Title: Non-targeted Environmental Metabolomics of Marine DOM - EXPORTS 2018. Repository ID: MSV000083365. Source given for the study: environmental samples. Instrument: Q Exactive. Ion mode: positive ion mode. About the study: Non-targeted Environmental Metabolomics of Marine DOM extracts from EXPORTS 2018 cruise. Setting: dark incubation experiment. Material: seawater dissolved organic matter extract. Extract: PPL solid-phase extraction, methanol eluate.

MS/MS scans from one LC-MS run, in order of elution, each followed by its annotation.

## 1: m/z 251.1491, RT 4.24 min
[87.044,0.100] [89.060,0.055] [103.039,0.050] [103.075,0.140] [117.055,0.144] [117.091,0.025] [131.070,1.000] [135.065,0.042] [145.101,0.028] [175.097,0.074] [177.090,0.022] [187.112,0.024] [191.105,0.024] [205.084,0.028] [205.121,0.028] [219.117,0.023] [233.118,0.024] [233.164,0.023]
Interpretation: C11H23O6+; most likely C11H22O6 as [M+H]+. No structure assigned.
Peaks:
  87.044 C4H7O2+
  89.060 C4H9O2+
  103.039 C4H7O3+
  103.075 C5H11O2+
  117.055 C5H9O3+
  131.070 C6H11O3+
  135.065 C5H11O4+
  175.097 C8H15O4+ loss of C3H8O2

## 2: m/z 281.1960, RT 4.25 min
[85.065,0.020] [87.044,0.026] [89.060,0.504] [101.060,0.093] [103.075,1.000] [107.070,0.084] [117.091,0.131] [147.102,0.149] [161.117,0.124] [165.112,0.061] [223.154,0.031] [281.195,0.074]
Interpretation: Composition C13H29O6+; not identified further.
Peaks:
  89.060 C4H9O2+
  101.060 C5H9O2+
  103.075 C5H11O2+
  107.070 C4H11O3+
  117.091 C6H13O2+
  147.102 C7H15O3+
  161.117 C8H17O3+
  165.112 C7H17O4+
  281.195 precursor

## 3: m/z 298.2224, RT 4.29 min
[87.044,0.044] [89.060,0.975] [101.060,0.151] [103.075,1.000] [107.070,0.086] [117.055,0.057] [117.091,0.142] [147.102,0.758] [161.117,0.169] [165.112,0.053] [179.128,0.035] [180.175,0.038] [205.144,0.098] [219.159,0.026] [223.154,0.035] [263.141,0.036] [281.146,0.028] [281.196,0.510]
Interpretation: C13H32NO6+; most likely C13H28O6 as [M+NH4]+. No structure assigned.
Peaks:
  87.044 C4H7O2+
  89.060 C4H9O2+
  101.060 C5H9O2+
  103.075 C5H11O2+
  107.070 C4H11O3+
  117.055 C5H9O3+
  117.091 C6H13O2+
  147.102 C7H15O3+
  161.117 C8H17O3+
  165.112 C7H17O4+
  205.144 C10H21O4+ loss of C3H11NO2
  281.196 C13H29O6+ loss of NH3
Possible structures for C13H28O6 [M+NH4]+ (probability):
  OCCCOCCCOCCCOCCOCCO (in silico), p=9%
  OCCCOCC(COCCCO)COCCCO, p=3%
  COCCOCCCOCCOCCOCCOC (in silico), p=3%
  OCCCOCCCOCCOCCOCCCO (in silico), p=3%
  something else, p=82%

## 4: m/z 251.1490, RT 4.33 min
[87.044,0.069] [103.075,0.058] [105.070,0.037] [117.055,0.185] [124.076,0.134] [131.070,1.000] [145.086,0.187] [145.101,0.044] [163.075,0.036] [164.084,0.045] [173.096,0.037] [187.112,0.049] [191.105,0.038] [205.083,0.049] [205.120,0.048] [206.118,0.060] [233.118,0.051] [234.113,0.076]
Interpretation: C11H23O6+; most likely C11H22O6 as [M+H]+. No structure assigned.
Peaks:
  87.044 C4H7O2+
  103.075 C5H11O2+
  117.055 C5H9O3+
  131.070 C6H11O3+
  145.086 C7H13O3+

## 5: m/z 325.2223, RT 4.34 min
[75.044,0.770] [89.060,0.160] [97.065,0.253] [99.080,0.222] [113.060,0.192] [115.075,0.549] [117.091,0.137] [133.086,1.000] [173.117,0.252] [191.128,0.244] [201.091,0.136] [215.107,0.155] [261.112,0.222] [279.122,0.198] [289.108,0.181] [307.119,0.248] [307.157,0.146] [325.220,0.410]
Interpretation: C15H33O7+; most likely C15H32O7 as [M+H]+. No structure assigned.
Peaks:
  75.044 C3H7O2+
  89.060 C4H9O2+
  97.065 C6H9O+
  99.080 C6H11O+
  113.060 C6H9O2+
  115.075 C6H11O2+
  117.091 C6H13O2+
  133.086 C6H13O3+
  173.117 C9H17O3+
  191.128 C9H19O4+
  325.220 precursor

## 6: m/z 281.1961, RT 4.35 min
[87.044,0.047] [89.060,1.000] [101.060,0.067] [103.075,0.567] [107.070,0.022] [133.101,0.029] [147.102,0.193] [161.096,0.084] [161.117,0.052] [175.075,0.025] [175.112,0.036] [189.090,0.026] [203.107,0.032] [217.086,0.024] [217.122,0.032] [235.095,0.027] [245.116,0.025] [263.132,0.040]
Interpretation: C13H29O6+; most likely C13H28O6 as [M+H]+. No structure assigned.
Peaks:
  87.044 C4H7O2+
  89.060 C4H9O2+
  101.060 C5H9O2+
  103.075 C5H11O2+
  147.102 C7H15O3+
  161.117 C8H17O3+

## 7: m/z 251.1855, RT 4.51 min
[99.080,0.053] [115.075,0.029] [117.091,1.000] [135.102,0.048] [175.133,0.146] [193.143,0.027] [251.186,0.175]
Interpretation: Composition C12H27O5+; not identified further.
Peaks:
  99.080 C6H11O+
  117.091 C6H13O2+
  135.102 C6H15O3+
  175.133 C9H19O3+ loss of C3H8O2
  251.186 precursor

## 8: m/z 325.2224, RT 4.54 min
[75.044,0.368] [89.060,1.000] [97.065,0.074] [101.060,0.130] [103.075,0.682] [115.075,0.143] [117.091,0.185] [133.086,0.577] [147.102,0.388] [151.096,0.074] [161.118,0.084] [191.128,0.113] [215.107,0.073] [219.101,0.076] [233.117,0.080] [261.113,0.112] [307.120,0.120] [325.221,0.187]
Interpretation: C15H33O7+; most likely C15H32O7 as [M+H]+. No structure assigned.
Peaks:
  75.044 C3H7O2+
  89.060 C4H9O2+
  97.065 C6H9O+
  101.060 C5H9O2+
  103.075 C5H11O2+
  115.075 C6H11O2+
  117.091 C6H13O2+
  133.086 C6H13O3+
  147.102 C7H15O3+
  151.096 C6H15O4+
  161.118 C8H17O3+
  191.128 C9H19O4+
  325.221 precursor

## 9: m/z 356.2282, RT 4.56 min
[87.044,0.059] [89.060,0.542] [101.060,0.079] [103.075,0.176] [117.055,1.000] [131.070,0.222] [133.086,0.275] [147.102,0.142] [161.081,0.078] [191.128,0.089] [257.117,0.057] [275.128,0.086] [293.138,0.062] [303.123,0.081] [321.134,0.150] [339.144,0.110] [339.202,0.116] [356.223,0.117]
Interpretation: C15H34NO8+; most likely C15H30O8 as [M+NH4]+. No structure assigned.
Peaks:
  87.044 C4H7O2+
  89.060 C4H9O2+
  101.060 C5H9O2+
  103.075 C5H11O2+
  117.055 C5H9O3+
  131.070 C6H11O3+
  133.086 C6H13O3+
  147.102 C7H15O3+
  161.081 C7H13O4+
  191.128 C9H19O4+
  339.202 C15H31O8+ loss of NH3

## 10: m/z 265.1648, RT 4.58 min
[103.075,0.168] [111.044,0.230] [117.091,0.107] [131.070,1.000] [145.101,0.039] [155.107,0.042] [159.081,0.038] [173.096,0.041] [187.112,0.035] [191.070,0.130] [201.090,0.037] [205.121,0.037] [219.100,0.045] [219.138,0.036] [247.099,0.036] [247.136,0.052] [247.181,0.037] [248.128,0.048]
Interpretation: C12H25O6+; most likely C12H24O6 as [M+H]+. No structure assigned.
Peaks:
  103.075 C5H11O2+
  111.044 C6H7O2+
  117.091 C6H13O2+
  131.070 C6H11O3+
  155.107 C9H15O2+
Possible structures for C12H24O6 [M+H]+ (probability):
  CC(O)COC(C)COC(C)COC(C)C(=O)O (in silico), p=15%
  2-[2-(2-hydroxypropoxy)propoxy]propyl 2-hydroxypropanoate, CC(O)COC(C)COC(C)COC(=O)C(C)O, p=5%
  18-Crown-6, C1COCCOCCOCCOCCOCCO1, p=3%
  something else, p=77%

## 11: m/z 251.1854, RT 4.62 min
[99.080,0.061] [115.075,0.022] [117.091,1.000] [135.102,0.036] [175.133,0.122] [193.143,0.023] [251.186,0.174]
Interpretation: Composition C12H27O5+; not identified further.
Peaks:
  99.080 C6H11O+
  117.091 C6H13O2+
  175.133 C9H19O3+ loss of C3H8O2
  251.186 precursor

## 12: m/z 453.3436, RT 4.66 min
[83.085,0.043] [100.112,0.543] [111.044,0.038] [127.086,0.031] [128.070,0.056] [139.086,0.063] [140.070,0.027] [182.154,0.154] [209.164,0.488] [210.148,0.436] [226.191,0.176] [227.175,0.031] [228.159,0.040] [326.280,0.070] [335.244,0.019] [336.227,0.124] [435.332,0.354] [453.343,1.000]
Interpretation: Composition C24H45N4O4+; not identified further.
Peaks:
  83.085 C6H11+
  100.112 C6H14N+
  111.044 C6H7O2+
  127.086 C6H11N2O+
  128.070 C6H10NO2+
  139.086 C7H11N2O+
  140.070 C7H10NO2+
  182.154 C11H20NO+
  209.164 C12H21N2O+
  210.148 C12H20NO2+
  226.191 C12H24N3O+
  227.175 C12H23N2O2+
  228.159 C12H22NO3+
  326.280 C18H36N3O2+
  336.227 C18H30N3O3+
  435.332 C24H43N4O3+ loss of H2O
  453.343 precursor

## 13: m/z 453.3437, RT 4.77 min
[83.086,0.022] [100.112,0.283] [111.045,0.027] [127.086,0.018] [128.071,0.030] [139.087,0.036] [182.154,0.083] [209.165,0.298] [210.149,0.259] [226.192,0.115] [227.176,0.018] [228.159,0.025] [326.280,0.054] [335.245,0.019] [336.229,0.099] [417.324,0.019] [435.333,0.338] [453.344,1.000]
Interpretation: Composition C24H45N4O4+; not identified further. Likely class: Lactams.
Peaks:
  83.086 C6H11+
  100.112 C6H14N+
  111.045 C6H7O2+
  127.086 C6H11N2O+
  128.071 C6H10NO2+
  139.087 C7H11N2O+
  182.154 C11H20NO+
  209.165 C12H21N2O+
  210.149 C12H20NO2+
  226.192 C12H24N3O+
  227.176 C12H23N2O2+
  228.159 C12H22NO3+
  326.280 C18H36N3O2+
  335.245 C18H31N4O2+
  336.229 C18H30N3O3+
  435.333 C24H43N4O3+ loss of H2O
  453.344 precursor

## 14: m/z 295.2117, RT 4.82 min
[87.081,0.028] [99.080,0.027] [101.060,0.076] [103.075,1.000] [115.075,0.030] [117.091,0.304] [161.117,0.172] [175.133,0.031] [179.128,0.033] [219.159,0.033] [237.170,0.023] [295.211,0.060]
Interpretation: Composition C14H31O6+; not identified further. Likely class: Organooxygen compounds.
Peaks:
  101.060 C5H9O2+
  103.075 C5H11O2+
  117.091 C6H13O2+
  161.117 C8H17O3+
  295.211 precursor

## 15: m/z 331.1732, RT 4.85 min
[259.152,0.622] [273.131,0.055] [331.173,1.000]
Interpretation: C14H28NaO7+; most likely C14H28O7 as [M+Na]+. No structure assigned. This ion alone may not settle the call.
Peaks:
  259.152 C11H24NaO5+ loss of C3H4O2
  273.131 C11H22NaO6+ loss of C3H6O
  331.173 precursor

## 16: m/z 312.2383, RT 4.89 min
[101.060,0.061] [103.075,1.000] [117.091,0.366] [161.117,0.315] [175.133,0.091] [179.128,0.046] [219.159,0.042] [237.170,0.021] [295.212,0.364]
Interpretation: C14H34NO6+; most likely C14H30O6 as [M+NH4]+. No structure assigned.
Peaks:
  101.060 C5H9O2+
  103.075 C5H11O2+
  117.091 C6H13O2+
  161.117 C8H17O3+
  179.128 C8H19O4+
  219.159 C11H23O4+ loss of C3H11NO2
  295.212 C14H31O6+ loss of NH3
Possible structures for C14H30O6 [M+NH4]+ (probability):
  OCCCOCCCOCCCOCCOCCCO (in silico), p=10%
  OCCCOCCCOCCCOCCCOCCO (in silico), p=3%
  something else, p=87%

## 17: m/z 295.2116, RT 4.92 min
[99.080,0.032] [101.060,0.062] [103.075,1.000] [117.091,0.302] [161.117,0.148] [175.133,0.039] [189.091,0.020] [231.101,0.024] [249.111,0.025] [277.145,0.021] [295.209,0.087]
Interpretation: C14H31O6+; most likely C14H30O6 as [M+H]+. No structure assigned. Likely class: Organooxygen compounds.
Peaks:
  101.060 C5H9O2+
  103.075 C5H11O2+
  117.091 C6H13O2+
  161.117 C8H17O3+
  295.209 precursor
Possible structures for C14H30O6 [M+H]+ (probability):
  CC(O)COC(C)COC(C)COC(C)COCCO (in silico), p=14%
  CC(O)COCC(C)OCCOC(C)COCC(C)O, p=3%
  something else, p=83%

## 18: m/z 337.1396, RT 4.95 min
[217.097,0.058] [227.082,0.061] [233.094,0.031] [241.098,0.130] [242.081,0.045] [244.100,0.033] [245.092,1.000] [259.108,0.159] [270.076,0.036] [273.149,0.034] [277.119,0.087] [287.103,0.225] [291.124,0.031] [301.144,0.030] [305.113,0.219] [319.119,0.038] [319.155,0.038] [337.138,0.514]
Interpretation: Composition C16H21N2O6+; not identified further.
Peaks:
  217.097 C12H13N2O2+
  227.082 C13H11N2O2+
  241.098 C14H13N2O2+ loss of C2H8O4
  242.081 C14H12NO3+ loss of C2H9NO3
  245.092 C13H13N2O3+ loss of C3H8O3
  259.108 C14H15N2O3+ loss of C2H6O3
  277.119 C14H17N2O4+ loss of C2H4O2
  287.103 C15H15N2O4+ loss of CH6O2
  305.113 C15H17N2O5+ loss of CH4O
  337.138 precursor

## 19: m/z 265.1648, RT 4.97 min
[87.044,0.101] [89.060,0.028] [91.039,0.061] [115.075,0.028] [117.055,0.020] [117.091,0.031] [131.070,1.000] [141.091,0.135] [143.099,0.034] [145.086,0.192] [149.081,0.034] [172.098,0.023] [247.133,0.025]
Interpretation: C12H25O6+; most likely C12H24O6 as [M+H]+. No structure assigned.
Peaks:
  87.044 C4H7O2+
  91.039 C3H7O3+
  131.070 C6H11O3+
  141.091 C8H13O2+
  145.086 C7H13O3+

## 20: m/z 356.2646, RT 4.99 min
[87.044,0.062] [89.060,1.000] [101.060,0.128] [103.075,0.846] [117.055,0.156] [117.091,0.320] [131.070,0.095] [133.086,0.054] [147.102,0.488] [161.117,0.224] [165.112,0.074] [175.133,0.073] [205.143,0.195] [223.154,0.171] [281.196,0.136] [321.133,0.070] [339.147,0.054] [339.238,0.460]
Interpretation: C16H38NO7+; most likely C16H34O7 as [M+NH4]+. No structure assigned.
Peaks:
  87.044 C4H7O2+
  89.060 C4H9O2+
  101.060 C5H9O2+
  103.075 C5H11O2+
  117.055 C5H9O3+
  117.091 C6H13O2+
  131.070 C6H11O3+
  133.086 C6H13O3+
  147.102 C7H15O3+
  161.117 C8H17O3+
  165.112 C7H17O4+
  175.133 C9H19O3+
  223.154 C10H23O5+
  281.196 C13H29O6+ loss of C3H9NO
  339.238 C16H35O7+ loss of NH3
Possible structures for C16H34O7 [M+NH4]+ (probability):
  OCCCOCCCOCCCOCCCOCCOCCO (in silico), p=7%
  CC(O)COC(C)COC(C)COC(C)COCCOCCO, p=4%
  something else, p=89%

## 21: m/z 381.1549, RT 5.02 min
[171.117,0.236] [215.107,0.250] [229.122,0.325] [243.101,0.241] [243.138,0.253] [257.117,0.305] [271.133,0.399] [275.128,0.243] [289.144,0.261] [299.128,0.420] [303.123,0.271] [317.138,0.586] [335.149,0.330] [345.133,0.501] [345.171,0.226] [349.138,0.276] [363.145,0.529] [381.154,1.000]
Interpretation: C19H25O8+; most likely C19H24O8 as [M+H]+. No structure assigned.
Peaks:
  171.117 C13H15+
  215.107 C14H15O2+
  229.122 C15H17O2+
  243.101 C15H15O3+
  243.138 C16H19O2+
  257.117 C16H17O3+
  271.133 C17H19O3+
  275.128 C16H19O4+
  289.144 C17H21O4+ loss of C2H4O4
  299.128 C18H19O4+ loss of CH6O4
  303.123 C17H19O5+ loss of C2H6O3
  317.138 C18H21O5+ loss of CH2O2 + H2O
  335.149 C18H23O6+ loss of CH2O2
  345.133 C19H21O6+ loss of 2 H2O
  381.154 precursor

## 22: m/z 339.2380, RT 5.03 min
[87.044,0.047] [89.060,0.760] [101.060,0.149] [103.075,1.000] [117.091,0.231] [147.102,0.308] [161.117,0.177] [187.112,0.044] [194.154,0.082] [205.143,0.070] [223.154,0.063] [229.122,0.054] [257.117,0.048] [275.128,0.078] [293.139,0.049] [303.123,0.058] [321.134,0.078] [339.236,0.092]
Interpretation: C16H35O7+; most likely C16H34O7 as [M+H]+. No structure assigned.
Peaks:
  87.044 C4H7O2+
  89.060 C4H9O2+
  101.060 C5H9O2+
  103.075 C5H11O2+
  117.091 C6H13O2+
  147.102 C7H15O3+
  161.117 C8H17O3+
  205.143 C10H21O4+
  223.154 C10H23O5+
  339.236 precursor

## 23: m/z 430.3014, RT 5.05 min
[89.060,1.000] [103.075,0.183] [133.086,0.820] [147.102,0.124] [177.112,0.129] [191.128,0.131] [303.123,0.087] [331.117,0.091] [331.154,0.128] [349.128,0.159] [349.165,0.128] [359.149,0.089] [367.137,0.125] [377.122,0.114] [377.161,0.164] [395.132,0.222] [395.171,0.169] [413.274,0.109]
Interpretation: C19H44NO9+; most likely C19H40O9 as [M+NH4]+. No structure assigned.
Peaks:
  89.060 C4H9O2+
  103.075 C5H11O2+
  133.086 C6H13O3+
  147.102 C7H15O3+
  177.112 C8H17O4+
  191.128 C9H19O4+
  413.274 C19H41O9+ loss of NH3

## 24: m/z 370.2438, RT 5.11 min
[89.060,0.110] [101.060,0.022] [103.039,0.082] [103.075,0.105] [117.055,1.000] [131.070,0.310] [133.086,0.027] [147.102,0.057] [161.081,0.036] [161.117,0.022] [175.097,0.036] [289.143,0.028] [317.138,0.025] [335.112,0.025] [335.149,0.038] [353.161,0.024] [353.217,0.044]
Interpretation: C16H36NO8+; most likely C16H32O8 as [M+NH4]+. No structure assigned.
Peaks:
  89.060 C4H9O2+
  103.039 C4H7O3+
  103.075 C5H11O2+
  117.055 C5H9O3+
  131.070 C6H11O3+
  147.102 C7H15O3+
  353.217 C16H33O8+ loss of NH3

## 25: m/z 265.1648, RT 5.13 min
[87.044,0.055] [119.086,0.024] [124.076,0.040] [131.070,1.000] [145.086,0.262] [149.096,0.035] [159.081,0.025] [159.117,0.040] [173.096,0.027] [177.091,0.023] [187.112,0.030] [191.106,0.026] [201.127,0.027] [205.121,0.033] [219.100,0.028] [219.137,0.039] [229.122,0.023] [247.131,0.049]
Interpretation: C12H25O6+; most likely C12H24O6 as [M+H]+. No structure assigned.
Peaks:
  87.044 C4H7O2+
  131.070 C6H11O3+
  145.086 C7H13O3+

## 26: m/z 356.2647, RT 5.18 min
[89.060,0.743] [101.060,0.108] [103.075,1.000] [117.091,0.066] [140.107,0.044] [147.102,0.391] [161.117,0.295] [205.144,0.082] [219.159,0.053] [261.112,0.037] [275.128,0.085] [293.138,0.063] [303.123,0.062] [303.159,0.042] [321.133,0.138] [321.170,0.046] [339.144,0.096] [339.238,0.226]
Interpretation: C16H38NO7+; most likely C16H34O7 as [M+NH4]+. No structure assigned. Likely class: Organooxygen compounds.
Peaks:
  89.060 C4H9O2+
  101.060 C5H9O2+
  103.075 C5H11O2+
  117.091 C6H13O2+
  147.102 C7H15O3+
  161.117 C8H17O3+
  339.238 C16H35O7+ loss of NH3

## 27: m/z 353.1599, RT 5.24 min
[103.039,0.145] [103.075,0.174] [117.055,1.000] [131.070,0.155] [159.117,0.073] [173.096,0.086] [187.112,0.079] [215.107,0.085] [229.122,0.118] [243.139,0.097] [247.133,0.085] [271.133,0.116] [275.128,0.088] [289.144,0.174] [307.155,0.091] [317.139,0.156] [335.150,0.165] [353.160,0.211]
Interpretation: C18H25O7+; most likely C18H24O7 as [M+H]+. No structure assigned.
Peaks:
  103.039 C4H7O3+
  103.075 C5H11O2+
  117.055 C5H9O3+
  131.070 C6H11O3+
  159.117 C12H15+
  173.096 C12H13O+
  187.112 C13H15O+
  215.107 C14H15O2+
  229.122 C15H17O2+
  243.139 C16H19O2+
  247.133 C15H19O3+
  271.133 C17H19O3+ loss of CH6O4
  275.128 C16H19O4+ loss of C2H6O3
  289.144 C17H21O4+ loss of CH2O2 + H2O
  307.155 C17H23O5+ loss of CH2O2
  317.139 C18H21O5+ loss of 2 H2O
  353.160 precursor

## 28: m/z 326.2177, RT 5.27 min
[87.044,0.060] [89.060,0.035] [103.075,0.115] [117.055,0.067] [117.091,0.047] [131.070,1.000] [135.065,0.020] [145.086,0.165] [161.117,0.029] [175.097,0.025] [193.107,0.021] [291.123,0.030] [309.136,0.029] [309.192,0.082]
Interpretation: C14H32NO7+; most likely C14H28O7 as [M+NH4]+. No structure assigned.
Peaks:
  87.044 C4H7O2+
  103.075 C5H11O2+
  117.055 C5H9O3+
  117.091 C6H13O2+
  131.070 C6H11O3+
  145.086 C7H13O3+

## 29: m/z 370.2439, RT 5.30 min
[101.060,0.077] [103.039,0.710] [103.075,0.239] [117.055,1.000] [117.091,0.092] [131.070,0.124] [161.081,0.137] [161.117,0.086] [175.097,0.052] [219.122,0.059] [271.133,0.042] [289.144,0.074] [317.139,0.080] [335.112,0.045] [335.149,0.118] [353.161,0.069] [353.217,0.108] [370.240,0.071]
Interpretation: C16H36NO8+; most likely C16H32O8 as [M+NH4]+. No structure assigned.
Peaks:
  101.060 C5H9O2+
  103.039 C4H7O3+
  103.075 C5H11O2+
  117.055 C5H9O3+
  117.091 C6H13O2+
  131.070 C6H11O3+
  161.081 C7H13O4+
  161.117 C8H17O3+
  175.097 C8H15O4+
  353.217 C16H33O8+ loss of NH3
  370.240 precursor
